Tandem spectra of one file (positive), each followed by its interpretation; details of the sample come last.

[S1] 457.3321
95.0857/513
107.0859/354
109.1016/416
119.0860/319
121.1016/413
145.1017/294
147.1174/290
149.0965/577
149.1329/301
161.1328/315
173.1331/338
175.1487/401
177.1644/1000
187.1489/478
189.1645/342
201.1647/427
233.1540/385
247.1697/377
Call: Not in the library, but it fragments like Betulonic acid (C=C(C)C1CCC2(C(=O)O)CCC3(C)C(CCC4C5(C)CCC(=O)C(C)(C)C5CCC43C)C12) offset by +1.9793 = +O -CH2. Likely C29H44O4, observed as [M+H]+. Treat the relationship as a lead only. Retention time: 314 s.
Peak formulas, by exact mass: 95.0857 C7H11+ | 107.0859 C8H11+ | 109.1016 C8H13+ | 119.0860 C9H11+ | 145.1017 C11H13+ | 147.1174 C11H15+ | 149.0965 C10H13O+ | 149.1329 C11H17+ | 161.1328 C12H17+ | 173.1331 C13H17+ | 175.1487 C13H19+ | 177.1644 C13H21+ | 187.1489 C14H19+ | 189.1645 C14H21+ | 201.1647 C15H21+ | 233.1540 C15H21O2+

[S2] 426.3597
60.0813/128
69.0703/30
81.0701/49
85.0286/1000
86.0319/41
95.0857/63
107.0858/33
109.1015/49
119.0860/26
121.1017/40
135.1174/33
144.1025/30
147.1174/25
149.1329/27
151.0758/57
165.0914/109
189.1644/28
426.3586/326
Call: Level 3: CAR 18:1 | C25H47NO4 | [M+H]+. The chain is known only by its carbons and double bonds. Retention time: 325 s.
Peak formulas, by exact mass: 60.0813 C3H10N+ | 81.0701 C6H9+ | 85.0286 C4H5O2+ | 95.0857 C7H11+ | 109.1015 C8H13+ | 151.0758 C9H11O2+ | 165.0914 C10H13O2+ | 426.3586 precursor

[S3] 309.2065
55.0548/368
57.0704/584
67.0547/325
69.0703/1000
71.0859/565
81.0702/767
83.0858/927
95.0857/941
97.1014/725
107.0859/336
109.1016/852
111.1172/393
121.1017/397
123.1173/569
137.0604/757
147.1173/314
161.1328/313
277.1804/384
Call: Level 3: related to FA 18:3;O, with +O -H2 (+13.9793 Da). Formula C18H28O4, [M+H]+. Treat the relationship as a lead only. Retention time: 321 s.
Peak formulas, by exact mass: 55.0548 C4H7+ | 57.0704 C4H9+ | 67.0547 C5H7+ | 69.0703 C5H9+ | 71.0859 C5H11+ | 81.0702 C6H9+ | 83.0858 C6H11+ | 95.0857 C7H11+ | 97.1014 C7H13+ | 107.0859 C8H11+ | 109.1016 C8H13+ | 123.1173 C9H15+ | 137.0604 C8H9O2+ | 147.1173 C11H15+ | 161.1328 C12H17+

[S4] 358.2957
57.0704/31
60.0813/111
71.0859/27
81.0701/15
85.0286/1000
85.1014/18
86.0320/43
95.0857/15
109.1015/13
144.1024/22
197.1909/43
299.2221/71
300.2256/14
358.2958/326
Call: [M+H]+ of CAR 13:0, C20H39NO4 (rule-based lipid annotation). The spectrum gives chain length, not branching or attachment site. Retention time: 291 s.
Peak formulas, by exact mass: 60.0813 C3H10N+ | 85.0286 C4H5O2+ | 197.1909 C13H25O+ | 299.2221 C17H31O4+ | 358.2958 precursor

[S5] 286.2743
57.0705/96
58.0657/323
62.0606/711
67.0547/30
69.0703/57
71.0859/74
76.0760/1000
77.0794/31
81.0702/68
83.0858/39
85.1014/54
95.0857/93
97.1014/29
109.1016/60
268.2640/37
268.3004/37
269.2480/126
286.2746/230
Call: Level 3: NAE 15:0 | C17H35NO2 | [M+H]+. Retention time: 320 s.
Peak formulas, by exact mass: 57.0705 C4H9+ | 58.0657 C3H8N+ | 62.0606 C2H8NO+ | 69.0703 C5H9+ | 71.0859 C5H11+ | 76.0760 C3H10NO+ | 81.0702 C6H9+ | 85.1014 C6H13+ | 95.0857 C7H11+ | 109.1016 C8H13+ | 269.2480 C17H33O2+ | 286.2746 precursor

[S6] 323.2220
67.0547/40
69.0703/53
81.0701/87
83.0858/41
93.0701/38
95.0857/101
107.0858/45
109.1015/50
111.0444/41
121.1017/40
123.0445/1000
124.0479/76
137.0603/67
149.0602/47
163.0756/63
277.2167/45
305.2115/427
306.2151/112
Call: The ion is C19H31O4+. Estimated probability 1.00. Retention time: 293 s.
Peak formulas, by exact mass: 67.0547 C5H7+ | 69.0703 C5H9+ | 81.0701 C6H9+ | 83.0858 C6H11+ | 95.0857 C7H11+ | 107.0858 C8H11+ | 109.1015 C8H13+ | 111.0444 C6H7O2+ | 123.0445 C7H7O2+ | 137.0603 C8H9O2+ | 149.0602 C9H9O2+ | 163.0756 C10H11O2+ | 277.2167 C18H29O2+ | 305.2115 C19H29O3+

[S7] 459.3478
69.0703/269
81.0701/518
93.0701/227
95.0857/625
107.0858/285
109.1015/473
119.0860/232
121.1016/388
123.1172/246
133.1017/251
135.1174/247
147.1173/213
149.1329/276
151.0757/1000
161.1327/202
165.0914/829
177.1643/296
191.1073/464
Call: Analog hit: Ergosterol peroxide | CC(C)C(C)C=CC(C)C1CCC2C1(C)CCC1C23C=CC2(CC(O)CCC12C)OO3 | [M+H]+ | delta +30.0106 | +CH2O. Likely C29H46O4, observed as [M+H]+. Treat the relationship as a lead only. Retention time: 324 s.
Peak formulas, by exact mass: 69.0703 C5H9+ | 81.0701 C6H9+ | 93.0701 C7H9+ | 95.0857 C7H11+ | 107.0858 C8H11+ | 109.1015 C8H13+ | 119.0860 C9H11+ | 123.1172 C9H15+ | 135.1174 C10H15+ | 147.1173 C11H15+ | 149.1329 C11H17+ | 151.0757 C9H11O2+ | 161.1327 C12H17+ | 165.0914 C10H13O2+ | 177.1643 C13H21+ | 191.1073 C12H15O2+

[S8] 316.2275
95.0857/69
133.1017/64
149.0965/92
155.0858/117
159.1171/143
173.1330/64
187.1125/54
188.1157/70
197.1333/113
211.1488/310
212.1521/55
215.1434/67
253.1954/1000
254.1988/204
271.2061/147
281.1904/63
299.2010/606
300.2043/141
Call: The ion is C20H30NO2+. Estimated probability 1.00. Retention time: 302 s.
Peak formulas, by exact mass: 95.0857 C7H11+ | 149.0965 C10H13O+ | 155.0858 C12H11+ | 159.1171 C12H15+ | 173.1330 C13H17+ | 187.1125 C13H15O+ | 197.1333 C15H17+ | 211.1488 C16H19+ | 215.1434 C15H19O+ | 253.1954 C19H25+ | 271.2061 C19H27O+ | 281.1904 C20H25O+ | 299.2010 C20H27O2+

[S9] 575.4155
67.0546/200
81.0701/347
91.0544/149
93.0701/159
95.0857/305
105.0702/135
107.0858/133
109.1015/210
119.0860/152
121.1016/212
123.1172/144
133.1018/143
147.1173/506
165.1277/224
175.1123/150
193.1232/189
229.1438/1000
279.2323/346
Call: Likely formula C31H58O9 ([M+H]+, ion C31H59O9+). Class: Fatty Acyls. Estimated probability 0.96. Retention time: 304 s.
Peak formulas, by exact mass: 67.0546 C5H7+ | 81.0701 C6H9+ | 91.0544 C7H7+ | 93.0701 C7H9+ | 95.0857 C7H11+ | 105.0702 C8H9+ | 107.0858 C8H11+ | 109.1015 C8H13+ | 119.0860 C9H11+ | 123.1172 C9H15+ | 147.1173 C11H15+ | 165.1277 C11H17O+ | 175.1123 C12H15O+ | 193.1232 C12H17O2+ | 229.1438 C12H21O4+ | 279.2323 C18H31O2+

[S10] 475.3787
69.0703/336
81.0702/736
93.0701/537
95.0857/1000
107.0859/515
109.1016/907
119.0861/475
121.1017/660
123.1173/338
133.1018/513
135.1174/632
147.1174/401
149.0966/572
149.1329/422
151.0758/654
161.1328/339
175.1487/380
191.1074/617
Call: The ion is C30H51O4+. Class: Prenol lipids. Estimated probability 1.00. Retention time: 308 s.
Peak formulas, by exact mass: 69.0703 C5H9+ | 81.0702 C6H9+ | 93.0701 C7H9+ | 95.0857 C7H11+ | 107.0859 C8H11+ | 109.1016 C8H13+ | 119.0861 C9H11+ | 123.1173 C9H15+ | 135.1174 C10H15+ | 147.1174 C11H15+ | 149.0966 C10H13O+ | 149.1329 C11H17+ | 151.0758 C9H11O2+ | 161.1328 C12H17+ | 175.1487 C13H19+ | 191.1074 C12H15O2+

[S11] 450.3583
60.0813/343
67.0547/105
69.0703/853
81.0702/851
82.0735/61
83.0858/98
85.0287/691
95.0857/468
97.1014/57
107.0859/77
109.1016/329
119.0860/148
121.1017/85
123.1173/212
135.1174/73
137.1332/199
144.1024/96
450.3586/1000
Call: The ion is C27H48NO4+. Estimated probability 0.99. Retention time: 315 s.
Peak formulas, by exact mass: 60.0813 C3H10N+ | 67.0547 C5H7+ | 69.0703 C5H9+ | 81.0702 C6H9+ | 83.0858 C6H11+ | 85.0287 C4H5O2+ | 95.0857 C7H11+ | 97.1014 C7H13+ | 107.0859 C8H11+ | 109.1016 C8H13+ | 119.0860 C9H11+ | 123.1173 C9H15+ | 135.1174 C10H15+ | 137.1332 C10H17+ | 144.1024 C7H14NO2+ | 450.3586 precursor

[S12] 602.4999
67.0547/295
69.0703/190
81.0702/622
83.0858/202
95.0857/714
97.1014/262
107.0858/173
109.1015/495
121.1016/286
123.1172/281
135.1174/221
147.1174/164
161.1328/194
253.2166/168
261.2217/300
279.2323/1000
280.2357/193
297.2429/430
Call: The ion is C34H68NO7+. Estimated probability 0.94. Retention time: 326 s.
Peak formulas, by exact mass: 67.0547 C5H7+ | 69.0703 C5H9+ | 81.0702 C6H9+ | 83.0858 C6H11+ | 95.0857 C7H11+ | 97.1014 C7H13+ | 107.0858 C8H11+ | 109.1015 C8H13+ | 123.1172 C9H15+ | 135.1174 C10H15+ | 147.1174 C11H15+ | 161.1328 C12H17+ | 253.2166 C16H29O2+ | 261.2217 C18H29O+ | 279.2323 C18H31O2+ | 297.2429 C18H33O3+

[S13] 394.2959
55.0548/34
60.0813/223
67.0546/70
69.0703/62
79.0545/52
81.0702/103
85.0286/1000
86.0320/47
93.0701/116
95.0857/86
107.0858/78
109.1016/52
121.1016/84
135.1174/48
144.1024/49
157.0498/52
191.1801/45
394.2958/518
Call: The ion is C23H40NO4+. Class: Fatty Acyls. Estimated probability 1.00. Retention time: 293 s.
Peak formulas, by exact mass: 60.0813 C3H10N+ | 67.0546 C5H7+ | 69.0703 C5H9+ | 79.0545 C6H7+ | 81.0702 C6H9+ | 85.0286 C4H5O2+ | 93.0701 C7H9+ | 95.0857 C7H11+ | 107.0858 C8H11+ | 109.1016 C8H13+ | 135.1174 C10H15+ | 144.1024 C7H14NO2+ | 157.0498 C7H9O4+ | 191.1801 C14H23+ | 394.2958 precursor

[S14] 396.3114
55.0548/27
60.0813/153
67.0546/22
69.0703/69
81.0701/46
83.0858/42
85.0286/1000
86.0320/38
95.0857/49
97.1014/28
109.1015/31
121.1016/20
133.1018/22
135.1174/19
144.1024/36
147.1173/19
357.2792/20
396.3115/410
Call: The ion is C23H42NO4+. Class: Fatty Acyls. Estimated probability 1.00. Retention time: 299 s.
Peak formulas, by exact mass: 60.0813 C3H10N+ | 69.0703 C5H9+ | 81.0701 C6H9+ | 83.0858 C6H11+ | 85.0286 C4H5O2+ | 95.0857 C7H11+ | 396.3115 precursor

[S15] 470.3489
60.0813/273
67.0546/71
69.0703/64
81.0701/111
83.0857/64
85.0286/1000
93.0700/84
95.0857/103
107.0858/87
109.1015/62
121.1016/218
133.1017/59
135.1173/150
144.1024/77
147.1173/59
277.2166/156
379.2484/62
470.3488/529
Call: acylcarnitine; CAR 19:2;O2; C26H47NO6; [M+H]+. The places of the oxygens and of any double bond are not determined. Retention time: 298 s.
Peak formulas, by exact mass: 60.0813 C3H10N+ | 67.0546 C5H7+ | 69.0703 C5H9+ | 81.0701 C6H9+ | 83.0857 C6H11+ | 85.0286 C4H5O2+ | 93.0700 C7H9+ | 95.0857 C7H11+ | 107.0858 C8H11+ | 109.1015 C8H13+ | 135.1173 C10H15+ | 144.1024 C7H14NO2+ | 147.1173 C11H15+ | 277.2166 C18H29O2+ | 470.3488 precursor

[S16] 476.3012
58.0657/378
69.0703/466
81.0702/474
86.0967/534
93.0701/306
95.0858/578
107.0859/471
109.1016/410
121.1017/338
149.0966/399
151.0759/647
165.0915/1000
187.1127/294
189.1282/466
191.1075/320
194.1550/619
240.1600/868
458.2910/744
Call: The ion is C27H42NO6+. Estimated probability 0.99. Retention time: 315 s.
Peak formulas, by exact mass: 58.0657 C3H8N+ | 69.0703 C5H9+ | 81.0702 C6H9+ | 86.0967 C5H12N+ | 93.0701 C7H9+ | 95.0858 C7H11+ | 107.0859 C8H11+ | 109.1016 C8H13+ | 149.0966 C10H13O+ | 151.0759 C9H11O2+ | 165.0915 C10H13O2+ | 187.1127 C13H15O+ | 189.1282 C13H17O+ | 191.1075 C12H15O2+ | 194.1550 C12H20NO+ | 240.1600 C13H22NO3+ | 458.2910 C27H40NO5+

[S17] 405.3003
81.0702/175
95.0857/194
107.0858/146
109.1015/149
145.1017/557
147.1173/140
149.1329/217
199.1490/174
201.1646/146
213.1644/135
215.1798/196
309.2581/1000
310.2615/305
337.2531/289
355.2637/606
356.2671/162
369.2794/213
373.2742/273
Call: [M+H]+, C25H40O4, COC(=O)CCC(C)C1CCC2C3CCC4CC(O)CCC4(C)C3CC(=O)C12C, methyl (3alpha)-3-hydroxy-12-oxocholan-24-oate [level 2]. Belongs to Steroids and steroid derivatives. Retention time: 313 s.
Peak formulas, by exact mass: 81.0702 C6H9+ | 95.0857 C7H11+ | 107.0858 C8H11+ | 109.1015 C8H13+ | 145.1017 C11H13+ | 147.1173 C11H15+ | 149.1329 C11H17+ | 199.1490 C15H19+ | 201.1646 C15H21+ | 213.1644 C16H21+ | 215.1798 C16H23+ | 309.2581 C23H33+ | 337.2531 C24H33O+ | 355.2637 C24H35O2+ | 369.2794 C25H37O2+ | 373.2742 C24H37O3+

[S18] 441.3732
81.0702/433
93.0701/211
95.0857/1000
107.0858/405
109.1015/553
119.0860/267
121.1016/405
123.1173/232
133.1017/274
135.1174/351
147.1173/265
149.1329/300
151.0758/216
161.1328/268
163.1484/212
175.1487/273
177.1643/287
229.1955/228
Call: The ion is C30H49O2+. Class: Prenol lipids. Estimated probability 1.00. Retention time: 324 s.
Candidates for C30H48O2 [M+H]+, with the chance of each: allobetulone, CC1(C)CCC23CCC4(C)C(CCC5C6(C)CCC(=O)C(C)(C)C6CCC54C)C2C1OC3, p=8% | Betulinaldehyde, C=C(C)C1CCC2(C=O)CCC3(C)C(CCC4C5(C)CCC(O)C(C)(C)C5CCC43C)C12, p=4% | CC1(C)CCC23CCC4(C)C(CCC5C6(C)C(=O)CCC(C)(C)C6CCC54C)C2C1OC3, p=4% | C=C(C=O)C1CCC2(C)CCC3(C)C(CCC4C5(C)CCC(O)C(C)(C)C5CCC43C)C12, p=3% | none of these, p=81%
Peak formulas, by exact mass: 81.0702 C6H9+ | 93.0701 C7H9+ | 95.0857 C7H11+ | 107.0858 C8H11+ | 109.1015 C8H13+ | 119.0860 C9H11+ | 123.1173 C9H15+ | 135.1174 C10H15+ | 147.1173 C11H15+ | 149.1329 C11H17+ | 151.0758 C9H11O2+ | 161.1328 C12H17+ | 163.1484 C12H19+ | 175.1487 C13H19+ | 177.1643 C13H21+ | 229.1955 C17H25+

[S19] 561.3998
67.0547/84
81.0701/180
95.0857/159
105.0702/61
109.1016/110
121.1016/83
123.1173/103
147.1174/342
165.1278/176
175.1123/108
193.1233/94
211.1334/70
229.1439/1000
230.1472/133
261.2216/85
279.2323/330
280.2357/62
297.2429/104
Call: The ion is C30H57O9+. Estimated probability 0.96. Retention time: 283 s.
Peak formulas, by exact mass: 67.0547 C5H7+ | 81.0701 C6H9+ | 95.0857 C7H11+ | 105.0702 C8H9+ | 109.1016 C8H13+ | 123.1173 C9H15+ | 147.1174 C11H15+ | 165.1278 C11H17O+ | 175.1123 C12H15O+ | 193.1233 C12H17O2+ | 211.1334 C12H19O3+ | 229.1439 C12H21O4+ | 261.2216 C18H29O+ | 279.2323 C18H31O2+ | 297.2429 C18H33O3+

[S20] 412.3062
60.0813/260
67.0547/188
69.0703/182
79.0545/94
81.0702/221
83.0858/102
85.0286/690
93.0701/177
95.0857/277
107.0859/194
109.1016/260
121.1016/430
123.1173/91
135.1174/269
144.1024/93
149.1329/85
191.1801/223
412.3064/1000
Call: Fragments are those of a acylcarnitine. Mass fits CAR 16:2;O, C23H41NO5, as [M+H]+. Retention time: 290 s.
Peak formulas, by exact mass: 60.0813 C3H10N+ | 67.0547 C5H7+ | 69.0703 C5H9+ | 79.0545 C6H7+ | 81.0702 C6H9+ | 83.0858 C6H11+ | 85.0286 C4H5O2+ | 93.0701 C7H9+ | 95.0857 C7H11+ | 107.0859 C8H11+ | 109.1016 C8H13+ | 123.1173 C9H15+ | 135.1174 C10H15+ | 144.1024 C7H14NO2+ | 149.1329 C11H17+ | 191.1801 C14H23+ | 412.3064 precursor

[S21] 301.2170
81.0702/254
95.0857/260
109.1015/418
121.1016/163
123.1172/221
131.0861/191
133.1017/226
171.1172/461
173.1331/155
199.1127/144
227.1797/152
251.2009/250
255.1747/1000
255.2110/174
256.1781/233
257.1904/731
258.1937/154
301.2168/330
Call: The ion is C20H29O2+. Estimated probability 1.00. Retention time: 285 s.
Peak formulas, by exact mass: 81.0702 C6H9+ | 95.0857 C7H11+ | 109.1015 C8H13+ | 123.1172 C9H15+ | 131.0861 C10H11+ | 171.1172 C13H15+ | 173.1331 C13H17+ | 199.1127 C14H15O+ | 227.1797 C17H23+ | 251.2009 C16H27O2+ | 255.1747 C18H23O+ | 255.2110 C19H27+ | 257.1904 C18H25O+ | 301.2168 precursor

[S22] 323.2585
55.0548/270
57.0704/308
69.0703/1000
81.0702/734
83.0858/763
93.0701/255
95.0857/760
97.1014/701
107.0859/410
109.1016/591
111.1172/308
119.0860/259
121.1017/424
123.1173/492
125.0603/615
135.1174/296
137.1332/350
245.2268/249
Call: The ion is C20H35O3+. Estimated probability 1.00. Retention time: 313 s.
Peak formulas, by exact mass: 55.0548 C4H7+ | 57.0704 C4H9+ | 69.0703 C5H9+ | 81.0702 C6H9+ | 83.0858 C6H11+ | 93.0701 C7H9+ | 95.0857 C7H11+ | 97.1014 C7H13+ | 107.0859 C8H11+ | 109.1016 C8H13+ | 111.1172 C8H15+ | 119.0860 C9H11+ | 123.1173 C9H15+ | 125.0603 C7H9O2+ | 135.1174 C10H15+ | 137.1332 C10H17+ | 245.2268 C18H29+

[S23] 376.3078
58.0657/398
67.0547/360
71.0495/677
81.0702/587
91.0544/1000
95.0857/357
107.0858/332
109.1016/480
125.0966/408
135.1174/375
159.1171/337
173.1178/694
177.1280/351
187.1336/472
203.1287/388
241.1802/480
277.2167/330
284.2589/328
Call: The ion is C20H42NO5+. Estimated probability 0.90. Retention time: 298 s.
Peak formulas, by exact mass: 67.0547 C5H7+ | 71.0495 C4H7O+ | 81.0702 C6H9+ | 91.0544 C7H7+ | 95.0857 C7H11+ | 107.0858 C8H11+ | 109.1016 C8H13+ | 125.0966 C8H13O+ | 135.1174 C10H15+ | 159.1171 C12H15+ | 173.1178 C9H17O3+ | 177.1280 C12H17O+ | 187.1336 C10H19O3+ | 203.1287 C10H19O4+ | 277.2167 C18H29O2+ | 284.2589 C17H34NO2+

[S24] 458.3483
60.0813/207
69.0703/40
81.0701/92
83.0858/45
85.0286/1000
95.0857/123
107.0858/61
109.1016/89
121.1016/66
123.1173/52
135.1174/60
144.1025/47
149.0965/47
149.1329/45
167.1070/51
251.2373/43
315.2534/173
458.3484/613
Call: [M+H]+ of CAR 18:1;O2, C25H47NO6 (rule-based lipid annotation). The places of the oxygens and of any double bond are not determined. Retention time: 284 s.
Peak formulas, by exact mass: 60.0813 C3H10N+ | 81.0701 C6H9+ | 83.0858 C6H11+ | 85.0286 C4H5O2+ | 95.0857 C7H11+ | 107.0858 C8H11+ | 109.1016 C8H13+ | 123.1173 C9H15+ | 135.1174 C10H15+ | 144.1025 C7H14NO2+ | 149.0965 C10H13O+ | 149.1329 C11H17+ | 167.1070 C10H15O2+ | 251.2373 C17H31O+ | 315.2534 C18H35O4+ | 458.3484 precursor

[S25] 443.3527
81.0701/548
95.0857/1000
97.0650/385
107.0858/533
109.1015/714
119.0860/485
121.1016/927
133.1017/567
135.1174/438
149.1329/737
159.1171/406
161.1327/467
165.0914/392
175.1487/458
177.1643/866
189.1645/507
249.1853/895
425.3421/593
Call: Level 3: related to the [M+H]+ ion of 22-Hydoxy-2-hopen-1-one, CC(C)(O)C1CCC2(C)C1CCC1(C)C2CCC2C3(C)C(=O)C=CC(C)(C)C3CCC21C, with +O -CH2 (+1.9793 Da). Formula C29H46O3, [M+H]+. Treat the relationship as a lead only. Retention time: 312 s.
Peak formulas, by exact mass: 81.0701 C6H9+ | 95.0857 C7H11+ | 97.0650 C6H9O+ | 107.0858 C8H11+ | 109.1015 C8H13+ | 119.0860 C9H11+ | 135.1174 C10H15+ | 149.1329 C11H17+ | 159.1171 C12H15+ | 161.1327 C12H17+ | 175.1487 C13H19+ | 177.1643 C13H21+ | 189.1645 C14H21+ | 425.3421 C29H45O2+

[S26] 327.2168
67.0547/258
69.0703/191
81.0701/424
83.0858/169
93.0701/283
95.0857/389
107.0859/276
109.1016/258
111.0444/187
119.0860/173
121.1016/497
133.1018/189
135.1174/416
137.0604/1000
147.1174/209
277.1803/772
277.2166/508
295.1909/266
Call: Likely formula C18H30O5 ([M+H]+, ion C18H31O5+). Estimated probability 0.83. Retention time: 298 s.
Peak formulas, by exact mass: 67.0547 C5H7+ | 69.0703 C5H9+ | 81.0701 C6H9+ | 83.0858 C6H11+ | 93.0701 C7H9+ | 95.0857 C7H11+ | 107.0859 C8H11+ | 109.1016 C8H13+ | 111.0444 C6H7O2+ | 119.0860 C9H11+ | 135.1174 C10H15+ | 137.0604 C8H9O2+ | 147.1174 C11H15+ | 277.1803 C17H25O3+ | 295.1909 C17H27O4+

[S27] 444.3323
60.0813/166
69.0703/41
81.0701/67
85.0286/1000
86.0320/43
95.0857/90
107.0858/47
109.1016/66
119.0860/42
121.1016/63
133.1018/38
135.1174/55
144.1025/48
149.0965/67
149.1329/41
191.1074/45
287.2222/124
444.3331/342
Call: CAR 17:1;O2, C24H45NO6, [M+H]+; acylcarnitine by its class-specific fragments. Retention time: 292 s.
Peak formulas, by exact mass: 60.0813 C3H10N+ | 69.0703 C5H9+ | 81.0701 C6H9+ | 85.0286 C4H5O2+ | 95.0857 C7H11+ | 107.0858 C8H11+ | 109.1016 C8H13+ | 119.0860 C9H11+ | 135.1174 C10H15+ | 144.1025 C7H14NO2+ | 149.0965 C10H13O+ | 149.1329 C11H17+ | 191.1074 C12H15O2+ | 287.2222 C16H31O4+ | 444.3331 precursor

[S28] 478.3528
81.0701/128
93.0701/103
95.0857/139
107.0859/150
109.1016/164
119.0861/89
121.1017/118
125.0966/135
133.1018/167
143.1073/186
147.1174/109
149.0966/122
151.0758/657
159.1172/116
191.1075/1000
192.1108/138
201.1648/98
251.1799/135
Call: Likely formula C28H44O5 ([M+NH4]+, ion C28H48NO5+). Class: Prenol lipids. Estimated probability 0.99. Retention time: 285 s.
Peak formulas, by exact mass: 81.0701 C6H9+ | 93.0701 C7H9+ | 95.0857 C7H11+ | 107.0859 C8H11+ | 109.1016 C8H13+ | 119.0861 C9H11+ | 125.0966 C8H13O+ | 143.1073 C8H15O2+ | 147.1174 C11H15+ | 149.0966 C10H13O+ | 151.0758 C9H11O2+ | 159.1172 C12H15+ | 191.1075 C12H15O2+ | 201.1648 C15H21+ | 251.1799 C19H23+

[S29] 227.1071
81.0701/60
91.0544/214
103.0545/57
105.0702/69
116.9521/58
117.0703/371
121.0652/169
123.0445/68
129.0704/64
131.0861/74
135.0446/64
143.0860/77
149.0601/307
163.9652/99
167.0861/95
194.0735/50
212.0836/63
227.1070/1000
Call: The ion is C15H15O2+. Estimated probability 1.00. Retention time: 289 s.
Peak formulas, by exact mass: 81.0701 C6H9+ | 91.0544 C7H7+ | 103.0545 C8H7+ | 105.0702 C8H9+ | 117.0703 C9H9+ | 121.0652 C8H9O+ | 123.0445 C7H7O2+ | 129.0704 C10H9+ | 131.0861 C10H11+ | 135.0446 C8H7O2+ | 143.0860 C11H11+ | 149.0601 C9H9O2+ | 167.0861 C13H11+ | 194.0735 C14H10O+• | 212.0836 C14H12O2+• | 227.1070 precursor

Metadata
Sample origin: Mus musculus
Acquired on: Q-Exactive
Run details: material: feces
Title: assorted dataset
Keywords: hypoxia atherosclerosis sleep apnea
